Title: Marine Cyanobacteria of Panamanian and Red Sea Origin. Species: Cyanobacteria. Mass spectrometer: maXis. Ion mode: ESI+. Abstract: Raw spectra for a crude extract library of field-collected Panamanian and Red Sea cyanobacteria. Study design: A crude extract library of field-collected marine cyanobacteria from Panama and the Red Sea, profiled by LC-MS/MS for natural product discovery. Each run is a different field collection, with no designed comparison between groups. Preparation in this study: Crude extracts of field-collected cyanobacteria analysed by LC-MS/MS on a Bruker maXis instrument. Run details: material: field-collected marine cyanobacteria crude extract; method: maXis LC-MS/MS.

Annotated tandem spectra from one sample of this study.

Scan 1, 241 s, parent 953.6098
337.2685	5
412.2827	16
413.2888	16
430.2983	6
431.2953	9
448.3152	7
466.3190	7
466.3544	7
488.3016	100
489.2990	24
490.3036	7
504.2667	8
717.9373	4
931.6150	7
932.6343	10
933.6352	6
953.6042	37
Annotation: Ion formula C52H86N2NaO12+; adduct and structure open. (p = 1.00)

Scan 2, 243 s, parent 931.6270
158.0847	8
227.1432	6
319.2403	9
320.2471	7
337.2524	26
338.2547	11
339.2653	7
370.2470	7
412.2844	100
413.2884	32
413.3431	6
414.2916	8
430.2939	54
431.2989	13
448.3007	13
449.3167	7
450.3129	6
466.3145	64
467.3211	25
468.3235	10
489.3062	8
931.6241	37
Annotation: Ion formula C52H87N2O12+; adduct and structure open. Likely class: Steroids and steroid derivatives. (p = 1.00).
Fragment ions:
- 227.1432 C16H19O+
- 412.2844 C26H38NO3+
- 413.3431 C28H45O2+
- 430.2939 C26H40NO4+
- 450.3129 C33H40N+
- 931.6241 C52H87N2O12+ precursor

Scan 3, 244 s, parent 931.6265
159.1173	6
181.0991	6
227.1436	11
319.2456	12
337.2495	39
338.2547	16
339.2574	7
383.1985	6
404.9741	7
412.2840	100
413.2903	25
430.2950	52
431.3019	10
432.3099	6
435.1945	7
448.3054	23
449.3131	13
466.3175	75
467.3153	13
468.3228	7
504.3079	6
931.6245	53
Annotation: Ion formula C52H87N2O12+; adduct and structure open. (p = 1.00).
Fragment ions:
- 159.1173 C12H15+
- 227.1436 C16H19O+
- 412.2840 C26H38NO3+
- 430.2950 C26H40NO4+
- 432.3099 C26H42NO4+
- 466.3175 C26H44NO6+
- 504.3079 C32H42NO4+
- 931.6245 C52H87N2O12+ precursor

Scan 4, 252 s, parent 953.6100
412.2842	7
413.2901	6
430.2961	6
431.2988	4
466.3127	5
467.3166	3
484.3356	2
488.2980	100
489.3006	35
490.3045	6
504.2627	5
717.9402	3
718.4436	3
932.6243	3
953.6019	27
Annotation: Ion formula C52H86N2NaO12+; adduct and structure open. (p = 1.00)

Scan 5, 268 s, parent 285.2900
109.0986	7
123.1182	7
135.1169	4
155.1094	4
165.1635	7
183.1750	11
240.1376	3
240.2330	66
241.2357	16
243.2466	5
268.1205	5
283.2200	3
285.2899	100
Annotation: C17H37N2O+; most likely C17H36N2O as [M+H]+. No structure assigned. (p = 0.96).
Fragment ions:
- 123.1182 C9H15+ (loss of C8H22N2O)
- 135.1169 C10H15+ (loss of C7H22N2O)
- 183.1750 C12H23O+ (loss of C5H14N2)
- 240.2330 C15H30NO+ (loss of C2H7N)
- 285.2899 C17H37N2O+ precursor
Chance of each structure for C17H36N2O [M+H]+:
- N-[3-(Dimethylamino)propyl]dodecanamide, CCCCCCCCCCCC(=O)NCCCN(C)C, p=0.30
- N-[2-(dimethylamino)ethyl]tridecanamide, CCCCCCCCCCCCC(=O)NCCN(C)C, p=0.04
- N-[3-(ethylamino)propyl]dodecanamide, CCCCCCCCCCCC(=O)NCCCNCC, p=0.04
- not listed, p=0.62

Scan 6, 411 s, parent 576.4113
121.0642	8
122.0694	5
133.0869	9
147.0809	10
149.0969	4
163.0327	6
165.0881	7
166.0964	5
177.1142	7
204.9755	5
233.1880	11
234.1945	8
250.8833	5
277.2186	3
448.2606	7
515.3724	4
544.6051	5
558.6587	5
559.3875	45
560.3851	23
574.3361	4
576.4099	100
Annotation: Ion formula C30H58NO9+; adduct and structure open. Likely class: Benzene and substituted derivatives. (p = 1.00).
Fragment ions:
- 121.0642 C8H9O+
- 133.0869 C6H13O3+
- 147.0809 C10H11O+
- 149.0969 C10H13O+
- 233.1880 C16H25O+
- 277.2186 C18H29O2+
- 559.3875 C30H55O9+ (loss of NH3)
- 560.3851 C29H54NO9+ (loss of CH4)
- 576.4099 C30H58NO9+ precursor

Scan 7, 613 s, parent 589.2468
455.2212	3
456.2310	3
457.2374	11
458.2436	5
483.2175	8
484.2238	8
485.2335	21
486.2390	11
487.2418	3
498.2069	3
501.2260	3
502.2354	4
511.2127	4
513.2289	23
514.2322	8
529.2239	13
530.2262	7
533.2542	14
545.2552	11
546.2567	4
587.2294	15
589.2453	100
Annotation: C35H33N4O5+; most likely C35H32N4O5 as [M+H]+. No structure assigned. Likely class: Tetrapyrroles and derivatives. (p = 0.91).
Fragment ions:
- 501.2260 C32H29N4O2+ (loss of C3H4O3)
- 511.2127 C33H27N4O2+ (loss of C2H6O3)
- 513.2289 C33H29N4O2+ (loss of C2H4O3)
- 529.2239 C33H29N4O3+ (loss of C2H4O2)
- 533.2542 C33H33N4O3+ (loss of C2O2)
- 545.2552 C34H33N4O3+ (loss of CO2)
- 589.2453 C35H33N4O5+ precursor
Chance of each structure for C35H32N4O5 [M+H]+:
- C=Cc1c(C)c2cc3nc(c4c5[nH]c(cc6nc(cc1[nH]2)C(C)=C6CC)c(C)c5C(=O)C4C(=O)OC)C(C=CC(=O)O)=C3C, p=0.39
- not listed, p=0.61

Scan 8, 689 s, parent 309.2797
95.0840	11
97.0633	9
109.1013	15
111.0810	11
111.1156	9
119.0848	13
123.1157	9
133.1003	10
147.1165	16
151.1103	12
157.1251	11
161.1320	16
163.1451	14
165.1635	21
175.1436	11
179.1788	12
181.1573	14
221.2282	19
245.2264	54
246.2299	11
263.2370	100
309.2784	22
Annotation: C20H37O2+; most likely C20H36O2 as [M+H]+. No structure assigned. (p = 0.94).
Fragment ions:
- 95.0840 C7H11+
- 97.0633 C6H9O+
- 109.1013 C8H13+
- 111.0810 C7H11O+ (loss of C13H26O)
- 111.1156 C8H15+ (loss of C12H22O2)
- 119.0848 C9H11+ (loss of C11H26O2)
- 123.1157 C9H15+ (loss of C11H22O2)
- 133.1003 C10H13+ (loss of C10H24O2)
- 147.1165 C11H15+ (loss of C9H22O2)
- 151.1103 C10H15O+ (loss of C10H22O)
- 161.1320 C12H17+ (loss of C8H20O2)
- 165.1635 C12H21+ (loss of C8H16O2)
- 179.1788 C13H23+ (loss of C7H14O2)
- 181.1573 C12H21O+ (loss of C8H16O)
- 221.2282 C16H29+ (loss of C4H8O2)
- 245.2264 C18H29+ (loss of C2H8O2)
- 263.2370 C18H31O+ (loss of C2H6O)
- 309.2784 C20H37O2+ precursor
